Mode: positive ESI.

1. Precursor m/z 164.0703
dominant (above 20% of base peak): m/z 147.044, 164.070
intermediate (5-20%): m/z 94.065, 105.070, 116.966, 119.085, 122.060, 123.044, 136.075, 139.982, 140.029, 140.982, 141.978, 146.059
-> Tentative composition C9H10NO2+. (p = 0.78). Retention 1.8 min.
Fragment ions: 164.070 C9H10NO2+ (precursor) | 147.044 C9H7O2+ (loss of NH3) | 146.059 C9H8NO+ (loss of H2O) | 136.075 C8H10NO+ (loss of CO) | 123.044 C7H7O2+ (loss of C2H3N) | 122.060 C7H8NO+ (loss of C2H2O) | 105.070 C8H9+ (loss of CHNO2) | 94.065 C6H8N+ (loss of C3H2O2)

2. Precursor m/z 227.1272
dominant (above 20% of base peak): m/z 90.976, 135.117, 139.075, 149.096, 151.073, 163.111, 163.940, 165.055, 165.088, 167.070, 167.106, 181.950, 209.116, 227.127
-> Level 4: C12H18O4 | [M+H]+. Retention 2.1 min.
Fragment ions: 227.127 C12H19O4+ (precursor) | 209.116 C12H17O3+ (loss of H2O) | 167.106 C10H15O2+ (loss of C2H4O2) | 167.070 C9H11O3+ (loss of C3H8O) | 165.055 C9H9O3+ (loss of C3H10O) | 163.111 C11H15O+ (loss of CH2O2 + H2O) | 149.096 C10H13O+ (loss of C2H6O3) | 139.075 C8H11O2+ (loss of C4H8O2) | 135.117 C10H15+ (loss of C2H4O4)

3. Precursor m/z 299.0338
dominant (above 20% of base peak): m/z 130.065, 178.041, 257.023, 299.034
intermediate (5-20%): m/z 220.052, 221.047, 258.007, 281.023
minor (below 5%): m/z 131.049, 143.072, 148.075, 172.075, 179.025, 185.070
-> Composition C13H13Cl2N2O2+; not identified further. (p = 0.93). Retention 1.7 min.
Fragment ions: 299.034 C13H13Cl2N2O2+ (precursor) | 281.023 C13H11Cl2N2O+ (loss of H2O) | 258.007 C11H10Cl2NO2+ (loss of C2H3N) | 257.023 C11H11Cl2N2O+ (loss of C2H2O) | 221.047 C11H10ClN2O+ (loss of C2H3ClO) | 220.052 C12H11ClNO+ (loss of CH2ClNO) | 185.070 C11H9N2O+ | 179.025 C10H8ClO+ | 178.041 C10H9ClN+ | 172.075 C11H10NO+ | 148.075 C9H10NO+ | 143.072 C10H9N+• | 131.049 C9H7O+ | 130.065 C9H8N+

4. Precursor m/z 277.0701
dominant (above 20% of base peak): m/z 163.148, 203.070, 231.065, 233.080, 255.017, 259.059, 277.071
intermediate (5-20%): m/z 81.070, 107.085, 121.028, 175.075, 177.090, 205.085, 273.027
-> C14H13O6+; most likely C14H12O6 as [M+H]+. No structure assigned. (p = 0.94). Retention 2.0 min.
Fragment ions: 277.071 C14H13O6+ (precursor) | 259.059 C14H11O5+ (loss of H2O) | 233.080 C13H13O4+ (loss of CO2) | 231.065 C13H11O4+ (loss of CH2O2) | 205.085 C12H13O3+ (loss of C2O3) | 203.070 C12H11O3+ (loss of C2H2O3) | 177.090 C11H13O2+ (loss of C3O4) | 175.075 C11H11O2+ | 121.028 C7H5O2+ | 81.070 C6H9+

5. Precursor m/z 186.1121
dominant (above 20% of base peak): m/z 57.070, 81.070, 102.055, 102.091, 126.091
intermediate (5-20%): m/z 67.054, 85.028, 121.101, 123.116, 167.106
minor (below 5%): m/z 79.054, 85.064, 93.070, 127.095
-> C9H16NO3+; most likely C9H15NO3 as [M+H]+. No structure assigned. (p = 0.92). Retention 1.7 min.
Fragment ions: 126.091 C7H12NO+ (loss of C2H4O2) | 102.091 C5H12NO+ (loss of C4H4O2) | 102.055 C4H8NO2+ (loss of C5H8O) | 93.070 C7H9+ (loss of C2H7NO3) | 85.064 C5H9O+ | 85.028 C4H5O2+ | 81.070 C6H9+ | 67.054 C5H7+ | 57.070 C4H9+

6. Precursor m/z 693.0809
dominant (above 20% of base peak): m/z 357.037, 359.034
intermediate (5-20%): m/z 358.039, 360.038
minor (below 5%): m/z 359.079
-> No annotation. Retention 1.8 min.

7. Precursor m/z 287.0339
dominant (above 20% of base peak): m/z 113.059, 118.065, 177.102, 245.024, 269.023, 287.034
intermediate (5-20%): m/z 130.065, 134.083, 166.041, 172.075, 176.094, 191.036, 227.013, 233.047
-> Tentative composition C12H13Cl2N2O2+. (p = 0.82). Retention 1.7 min.
Fragment ions: 287.034 C12H13Cl2N2O2+ (precursor) | 269.023 C12H11Cl2N2O+ (loss of H2O) | 245.024 C10H11Cl2N2O+ (loss of C2H2O) | 233.047 C12H10ClN2O+ (loss of H3ClO) | 227.013 C10H9Cl2N2+ (loss of C2H4O2) | 191.036 C10H8ClN2+ (loss of C2H5ClO2) | 177.102 C10H13N2O+ | 176.094 C10H12N2O+• | 172.075 C11H10NO+ | 166.041 C9H9ClN+ | 134.083 C8H10N2+• | 130.065 C9H8N+ | 118.065 C8H8N+ | 113.059 C6H9O2+

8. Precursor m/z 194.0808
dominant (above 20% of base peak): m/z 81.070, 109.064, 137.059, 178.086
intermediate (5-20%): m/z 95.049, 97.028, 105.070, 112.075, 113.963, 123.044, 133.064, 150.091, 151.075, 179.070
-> Composition C10H12NO3+; not identified further. (p = 0.96). Retention 2.1 min.
Fragment ions: 151.075 C9H11O2+ (loss of HNCO) | 150.091 C9H12NO+ (loss of CO2) | 137.059 C8H9O2+ (loss of C2H3NO) | 133.064 C9H9O+ (loss of CH3NO2) | 123.044 C7H7O2+ (loss of C3H5NO) | 112.075 C6H10NO+ (loss of C4H2O2) | 109.064 C7H9O+ (loss of C3H3NO2) | 105.070 C8H9+ (loss of C2H3NO3) | 97.028 C5H5O2+ (loss of C5H7NO) | 95.049 C6H7O+ (loss of C4H5NO2) | 81.070 C6H9+

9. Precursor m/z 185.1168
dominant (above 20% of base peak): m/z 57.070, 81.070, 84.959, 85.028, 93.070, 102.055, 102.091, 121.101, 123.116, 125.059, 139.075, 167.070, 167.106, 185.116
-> C10H17O3+; most likely C10H16O3 as [M+H]+. No structure assigned. (p = 0.92). Retention 1.5 min.
Fragment ions: 185.116 C10H17O3+ (precursor) | 167.106 C10H15O2+ (loss of H2O) | 139.075 C8H11O2+ (loss of C2H6O) | 125.059 C7H9O2+ (loss of C3H8O) | 93.070 C7H9+ (loss of C3H8O3) | 85.028 C4H5O2+ | 81.070 C6H9+ | 57.070 C4H9+

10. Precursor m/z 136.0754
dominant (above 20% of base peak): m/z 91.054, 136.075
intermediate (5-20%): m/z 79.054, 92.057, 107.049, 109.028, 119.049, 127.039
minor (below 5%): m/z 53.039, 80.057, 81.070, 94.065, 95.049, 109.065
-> Composition C8H10NO+; not identified further. (p = 1.00). Retention 2.0 min.
Fragment ions: 136.075 C8H10NO+ (precursor) | 119.049 C8H7O+ (loss of NH3) | 107.049 C7H7O+ (loss of CH3N) | 91.054 C7H7+ (loss of CH3NO) | 81.070 C6H9+ (loss of C2HNO) | 79.054 C6H7+ (loss of C2H3NO)

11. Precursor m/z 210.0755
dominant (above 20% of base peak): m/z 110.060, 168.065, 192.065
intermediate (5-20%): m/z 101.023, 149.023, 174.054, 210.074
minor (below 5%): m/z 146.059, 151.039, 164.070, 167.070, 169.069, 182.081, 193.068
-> C10H12NO4+; most likely C10H11NO4 as [M+H]+. No structure assigned. (p = 0.95). Retention 1.9 min.
Fragment ions: 210.074 C10H12NO4+ (precursor) | 192.065 C10H10NO3+ (loss of H2O) | 174.054 C10H8NO2+ (loss of 2 H2O) | 168.065 C8H10NO3+ (loss of C2H2O) | 151.039 C8H7O3+ (loss of C2H5NO) | 149.023 C8H5O3+ (loss of C2H7NO) | 110.060 C6H8NO+ | 101.023 C4H5O3+

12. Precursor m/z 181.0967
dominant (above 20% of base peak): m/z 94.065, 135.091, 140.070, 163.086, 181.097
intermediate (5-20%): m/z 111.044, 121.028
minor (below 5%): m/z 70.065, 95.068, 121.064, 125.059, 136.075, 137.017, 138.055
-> Composition C9H13N2O2+; not identified further. (p = 0.99). Retention 2.1 min.
Fragment ions: 181.097 C9H13N2O2+ (precursor) | 163.086 C9H11N2O+ (loss of H2O) | 140.070 C7H10NO2+ (loss of C2H3N) | 138.055 C7H8NO2+ (loss of C2H5N) | 136.075 C8H10NO+ (loss of CH3NO) | 135.091 C8H11N2+ (loss of CH2O2) | 125.059 C7H9O2+ (loss of C2H4N2) | 121.064 C8H9O+ (loss of CH4N2O) | 121.028 C7H5O2+ (loss of C2H8N2) | 111.044 C6H7O2+ (loss of C3H6N2) | 94.065 C6H8N+ (loss of C3H5NO2) | 70.065 C4H8N+

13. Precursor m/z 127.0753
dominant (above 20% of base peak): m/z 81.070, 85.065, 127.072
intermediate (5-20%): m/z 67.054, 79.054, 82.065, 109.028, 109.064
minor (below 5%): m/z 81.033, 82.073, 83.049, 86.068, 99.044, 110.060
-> Not annotated. Retention 1.6 min.

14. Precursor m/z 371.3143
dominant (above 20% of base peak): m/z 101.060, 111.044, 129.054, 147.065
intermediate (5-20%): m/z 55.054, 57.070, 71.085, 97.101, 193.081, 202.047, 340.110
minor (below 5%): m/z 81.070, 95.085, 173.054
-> Formula C22H42O4, ion [M+H]+. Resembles Di(2-ethylhexyl) adipate (CCCCC(CC)COC(=O)CCCCC(=O)OCC(CC)CCCC) but not peak for peak; possibly an isomer. Retention 1.4 min.
Fragment ions: 147.065 C6H11O4+ | 129.054 C6H9O3+ | 111.044 C6H7O2+ | 101.060 C5H9O2+ | 71.085 C5H11+ | 57.070 C4H9+ | 55.054 C4H7+

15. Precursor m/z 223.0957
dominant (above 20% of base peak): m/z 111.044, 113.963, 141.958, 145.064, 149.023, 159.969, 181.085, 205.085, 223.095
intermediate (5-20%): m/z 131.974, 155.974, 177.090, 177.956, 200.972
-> C12H15O4+; most likely C12H14O4 as [M+H]+. No structure assigned. (p = 0.97). Retention 1.9 min.
Fragment ions: 223.095 C12H15O4+ (precursor) | 205.085 C12H13O3+ (loss of H2O) | 181.085 C10H13O3+ (loss of C2H2O) | 177.090 C11H13O2+ (loss of CH2O2) | 149.023 C8H5O3+ (loss of C4H10O) | 145.064 C10H9O+ (loss of C2H6O3) | 111.044 C6H7O2+

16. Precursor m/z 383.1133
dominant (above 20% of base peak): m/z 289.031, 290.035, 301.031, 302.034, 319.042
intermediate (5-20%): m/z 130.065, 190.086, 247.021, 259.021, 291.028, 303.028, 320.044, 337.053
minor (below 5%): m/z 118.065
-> No confident match or formula. Retention 1.8 min.

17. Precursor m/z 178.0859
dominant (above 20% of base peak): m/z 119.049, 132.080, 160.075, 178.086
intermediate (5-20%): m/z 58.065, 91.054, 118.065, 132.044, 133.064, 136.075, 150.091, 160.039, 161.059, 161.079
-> Composition C10H12NO2+; not identified further. (p = 1.00). Retention 1.7 min.
Fragment ions: 178.086 C10H12NO2+ (precursor) | 161.059 C10H9O2+ (loss of NH3) | 160.075 C10H10NO+ (loss of H2O) | 150.091 C9H12NO+ (loss of CO) | 136.075 C8H10NO+ (loss of C2H2O) | 133.064 C9H9O+ (loss of CH3NO) | 132.080 C9H10N+ (loss of CH2O2) | 132.044 C8H6NO+ (loss of C2H6O) | 119.049 C8H7O+ (loss of C2H5NO) | 118.065 C8H8N+ (loss of C2H4O2) | 91.054 C7H7+ (loss of C3H5NO2) | 58.065 C3H8N+
Ranked candidates for C10H11NO2 [M+H]+: 5-Hydroxytryptophol, OCCc1c[nH]c2ccc(O)cc12: 0.11 | 2-(1H-indol-3-yl)ethane-1,1-diol, OC(O)Cc1c[nH]c2ccccc12: 0.04 | something else: 0.85

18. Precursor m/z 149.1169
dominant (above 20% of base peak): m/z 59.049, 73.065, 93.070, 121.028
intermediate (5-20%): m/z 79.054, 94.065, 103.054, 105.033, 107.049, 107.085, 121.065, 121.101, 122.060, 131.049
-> C7H17O3+; most likely C7H16O3 as [M+H]+. No structure assigned. Class: Organooxygen compounds. (p = 0.93). Retention 1.5 min.
Fragment ions: 79.054 C6H7+ (loss of CH10O3) | 73.065 C4H9O+ (loss of C3H8O2) | 59.049 C3H7O+ (loss of C4H10O2)

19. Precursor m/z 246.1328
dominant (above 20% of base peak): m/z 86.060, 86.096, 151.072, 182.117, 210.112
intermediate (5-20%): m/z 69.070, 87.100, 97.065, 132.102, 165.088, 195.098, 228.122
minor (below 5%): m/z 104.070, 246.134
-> C11H20NO5+; most likely C11H19NO5 as [M+H]+. No structure assigned. (p = 1.00). Retention 1.6 min.
Fragment ions: 246.134 C11H20NO5+ (precursor) | 228.122 C11H18NO4+ (loss of H2O) | 210.112 C11H16NO3+ (loss of 2 H2O) | 182.117 C10H16NO2+ (loss of CH2O2 + H2O) | 132.102 C6H14NO2+ | 104.070 C4H10NO2+ | 97.065 C6H9O+ | 86.096 C5H12N+ | 86.060 C4H8NO+ | 69.070 C5H9+

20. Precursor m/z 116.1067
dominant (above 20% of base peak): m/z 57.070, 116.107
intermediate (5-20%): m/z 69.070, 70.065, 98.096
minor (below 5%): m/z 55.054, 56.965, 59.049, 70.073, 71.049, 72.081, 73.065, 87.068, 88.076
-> Composition C6H14NO+; not identified further. (p = 1.00). Retention 2.1 min.
Fragment ions: 116.107 C6H14NO+ (precursor) | 98.096 C6H12N+ (loss of H2O) | 88.076 C4H10NO+ (loss of C2H4) | 73.065 C4H9O+ (loss of C2H5N) | 72.081 C4H10N+ (loss of C2H4O) | 71.049 C4H7O+ (loss of C2H7N) | 70.065 C4H8N+ (loss of C2H6O) | 69.070 C5H9+ (loss of CH5NO) | 59.049 C3H7O+ (loss of C3H7N) | 57.070 C4H9+ (loss of C2H5NO) | 55.054 C4H7+ (loss of C2H7NO)

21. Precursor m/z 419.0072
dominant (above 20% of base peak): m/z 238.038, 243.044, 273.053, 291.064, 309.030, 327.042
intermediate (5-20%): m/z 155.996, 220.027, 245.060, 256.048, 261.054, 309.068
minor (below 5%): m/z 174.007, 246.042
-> Unknown. Retention 1.8 min.

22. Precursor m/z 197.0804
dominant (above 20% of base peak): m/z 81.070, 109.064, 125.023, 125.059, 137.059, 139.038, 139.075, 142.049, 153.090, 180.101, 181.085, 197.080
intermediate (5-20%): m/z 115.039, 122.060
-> Composition C10H13O4+; not identified further. (p = 0.99). Retention 1.5 min.
Fragment ions: 197.080 C10H13O4+ (precursor) | 153.090 C9H13O2+ (loss of CO2) | 139.075 C8H11O2+ (loss of C2H2O2) | 139.038 C7H7O3+ (loss of C3H6O) | 137.059 C8H9O2+ (loss of C2H4O2) | 125.059 C7H9O2+ (loss of C3H4O2) | 125.023 C6H5O3+ (loss of C4H8O) | 115.039 C5H7O3+ (loss of C5H6O) | 109.064 C7H9O+ (loss of C3H4O3) | 81.070 C6H9+

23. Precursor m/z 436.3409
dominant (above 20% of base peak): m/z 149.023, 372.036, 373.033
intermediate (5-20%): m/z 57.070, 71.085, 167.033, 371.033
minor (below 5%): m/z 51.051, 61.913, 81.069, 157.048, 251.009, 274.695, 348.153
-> C26H46NO4+; most likely C26H42O4 as [M+NH4]+. No structure assigned. Class: Benzene and substituted derivatives. (p = 0.97). Retention 1.4 min.
Fragment ions: 167.033 C8H7O4+ | 149.023 C8H5O3+ | 71.085 C5H11+ | 57.070 C4H9+

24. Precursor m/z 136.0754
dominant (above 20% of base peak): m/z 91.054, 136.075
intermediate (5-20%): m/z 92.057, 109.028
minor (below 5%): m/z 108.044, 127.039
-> Composition C8H10NO+; not identified further. Class: Benzene and substituted derivatives. (p = 0.99). Retention 1.5 min.
Fragment ions: 136.075 C8H10NO+ (precursor) | 91.054 C7H7+ (loss of CH3NO)

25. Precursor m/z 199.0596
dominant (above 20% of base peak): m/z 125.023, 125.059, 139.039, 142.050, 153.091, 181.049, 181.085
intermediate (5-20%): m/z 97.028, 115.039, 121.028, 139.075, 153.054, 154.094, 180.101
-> Composition C9H11O5+; not identified further. (p = 1.00). Retention 2.0 min.
Fragment ions: 181.049 C9H9O4+ (loss of H2O) | 153.054 C8H9O3+ (loss of CH2O2) | 139.039 C7H7O3+ (loss of C2H4O2) | 125.059 C7H9O2+ (loss of C2H2O3) | 125.023 C6H5O3+ (loss of C3H6O2) | 121.028 C7H5O2+ (loss of C2H6O3) | 115.039 C5H7O3+ (loss of C4H4O2) | 97.028 C5H5O2+

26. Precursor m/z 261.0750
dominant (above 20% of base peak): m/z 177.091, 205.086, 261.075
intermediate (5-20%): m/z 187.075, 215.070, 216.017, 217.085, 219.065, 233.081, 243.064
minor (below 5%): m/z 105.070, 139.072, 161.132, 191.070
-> C14H13O5+; most likely C14H12O5 as [M+H]+. No structure assigned. (p = 0.70). Retention 1.8 min.
Fragment ions: 261.075 C14H13O5+ (precursor) | 243.064 C14H11O4+ (loss of H2O) | 233.081 C13H13O4+ (loss of CO) | 219.065 C12H11O4+ (loss of C2H2O) | 217.085 C13H13O3+ (loss of CO2) | 215.070 C13H11O3+ (loss of CH2O2) | 205.086 C12H13O3+ (loss of C2O2) | 191.070 C11H11O3+ (loss of C3H2O2) | 187.075 C12H11O2+ (loss of C2H2O3) | 177.091 C11H13O2+ (loss of C3O3) | 105.070 C8H9+
Ranked candidates for C14H12O5 [M+H]+: COc1cc(O)c2c(=O)oc3c(c2c1)C(=O)CC3C: 0.05 | 1-deoxyrubralactone, COc1cc(O)c2c(=O)oc3c(c2c1)C(C)CC3=O: 0.05 | 6-hydroxy-2,3,8-trimethyl-4-oxochromene-5,7-dicarbaldehyde, Cc1oc2c(C)c(C=O)c(O)c(C=O)c2c(=O)c1C: 0.04 | something else: 0.86

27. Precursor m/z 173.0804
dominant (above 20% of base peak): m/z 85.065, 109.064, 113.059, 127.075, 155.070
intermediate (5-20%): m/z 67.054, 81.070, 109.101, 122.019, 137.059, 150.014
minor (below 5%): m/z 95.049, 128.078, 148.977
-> Composition C8H13O4+; not identified further. (p = 1.00). Retention 1.7 min.
Fragment ions: 155.070 C8H11O3+ (loss of H2O) | 137.059 C8H9O2+ (loss of 2 H2O) | 127.075 C7H11O2+ (loss of CH2O2) | 113.059 C6H9O2+ (loss of C2H4O2) | 109.064 C7H9O+ (loss of CH2O2 + H2O) | 85.065 C5H9O+ (loss of C3H4O3) | 81.070 C6H9+ (loss of C2H4O4) | 67.054 C5H7+

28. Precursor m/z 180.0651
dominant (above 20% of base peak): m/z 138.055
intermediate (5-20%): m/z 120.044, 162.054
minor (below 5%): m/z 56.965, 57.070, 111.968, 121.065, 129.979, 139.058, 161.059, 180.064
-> C9H10NO3+; most likely C9H9NO3 as [M+H]+. No structure assigned. (p = 0.93). Retention 1.4 min.
Fragment ions: 180.064 C9H10NO3+ (precursor) | 162.054 C9H8NO2+ (loss of H2O) | 138.055 C7H8NO2+ (loss of C2H2O) | 120.044 C7H6NO+ (loss of C2H4O2)

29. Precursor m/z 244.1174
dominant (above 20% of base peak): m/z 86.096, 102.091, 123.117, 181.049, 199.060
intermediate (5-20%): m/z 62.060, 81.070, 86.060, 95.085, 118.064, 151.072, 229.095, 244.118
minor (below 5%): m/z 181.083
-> Composition C11H18NO5+; not identified further. (p = 0.98). Retention 1.9 min.
Fragment ions: 244.118 C11H18NO5+ (precursor) | 199.060 C9H11O5+ (loss of C2H7N) | 181.049 C9H9O4+ (loss of C2H9NO) | 95.085 C7H11+ | 81.070 C6H9+

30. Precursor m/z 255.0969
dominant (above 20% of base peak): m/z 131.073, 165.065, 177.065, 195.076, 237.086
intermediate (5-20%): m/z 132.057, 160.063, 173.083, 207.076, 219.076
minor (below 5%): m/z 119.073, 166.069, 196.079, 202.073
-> Composition C11H15N2O5+; not identified further. Class: Benzene and substituted derivatives. (p = 1.00). Retention 1.4 min.
Fragment ions: 237.086 C11H13N2O4+ (loss of H2O) | 219.076 C11H11N2O3+ (loss of 2 H2O) | 207.076 C10H11N2O3+ (loss of CH4O2) | 195.076 C9H11N2O3+ (loss of C2H4O2) | 177.065 C9H9N2O2+ (loss of C2H6O3) | 165.065 C8H9N2O2+ (loss of C3H6O3) | 131.073 C9H9N+•

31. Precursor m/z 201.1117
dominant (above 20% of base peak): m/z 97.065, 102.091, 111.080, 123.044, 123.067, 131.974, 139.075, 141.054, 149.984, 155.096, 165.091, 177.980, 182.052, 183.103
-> Composition C10H17O4+; not identified further. (p = 0.98). Retention 2.2 min.
Fragment ions: 165.091 C10H13O2+ (loss of 2 H2O) | 141.054 C7H9O3+ (loss of C3H8O) | 139.075 C8H11O2+ (loss of C2H6O2) | 123.044 C7H7O2+ (loss of C3H10O2) | 111.080 C7H11O+ (loss of C3H6O3) | 97.065 C6H9O+
Ranked candidates for C10H16O4 [M+H]+: Stagonolide G, CC1OC(=O)CCC(O)CC=CC1O: 0.14 | 5,8-dihydroxy-2-methyl-2,3,4,5,8,9-hexahydrooxecin-10-one, CC1CCC(O)C=CC(O)CC(=O)O1: 0.10 | something else: 0.76

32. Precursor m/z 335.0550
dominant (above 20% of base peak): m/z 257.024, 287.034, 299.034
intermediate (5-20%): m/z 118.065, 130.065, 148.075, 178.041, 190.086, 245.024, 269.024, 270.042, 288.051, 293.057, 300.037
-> C13H17Cl2N2O4+; most likely C13H16Cl2N2O4 as [M+H]+. No structure assigned. Class: Benzene and substituted derivatives. (p = 0.97). Retention 1.8 min.
Fragment ions: 299.034 C13H13Cl2N2O2+ (loss of 2 H2O) | 287.034 C12H13Cl2N2O2+ (loss of CH4O2) | 269.024 C12H11Cl2N2O+ (loss of CH6O3) | 257.024 C11H11Cl2N2O+ (loss of C2H6O3) | 245.024 C10H11Cl2N2O+ (loss of C3H6O3) | 190.086 C11H12NO2+ | 178.041 C10H9ClN+ | 148.075 C9H10NO+ | 130.065 C9H8N+ | 118.065 C8H8N+
Ranked candidates for C13H16Cl2N2O4 [M+H]+: CC(=O)Nc1ccc(C(O)C(CO)NC(=O)C(Cl)Cl)cc1: 0.44 | something else: 0.56

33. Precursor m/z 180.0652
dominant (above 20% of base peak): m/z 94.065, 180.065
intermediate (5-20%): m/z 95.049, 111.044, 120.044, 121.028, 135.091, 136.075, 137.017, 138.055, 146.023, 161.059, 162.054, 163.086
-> Composition C9H10NO3+; not identified further. (p = 1.00). Retention 2.1 min.
Fragment ions: 180.065 C9H10NO3+ (precursor) | 162.054 C9H8NO2+ (loss of H2O) | 138.055 C7H8NO2+ (loss of C2H2O) | 136.075 C8H10NO+ (loss of CO2) | 121.028 C7H5O2+ (loss of C2H5NO) | 120.044 C7H6NO+ (loss of C2H4O2) | 111.044 C6H7O2+ (loss of C3H3NO) | 95.049 C6H7O+ (loss of C3H3NO2) | 94.065 C6H8N+ (loss of C3H2O3)

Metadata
Organism or sample type: Alternaria
Instrument: Q Exactive
This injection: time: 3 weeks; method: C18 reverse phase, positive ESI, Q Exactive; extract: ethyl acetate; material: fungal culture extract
Dataset: Chemical and Genetic Fungal Diversity
MassIVE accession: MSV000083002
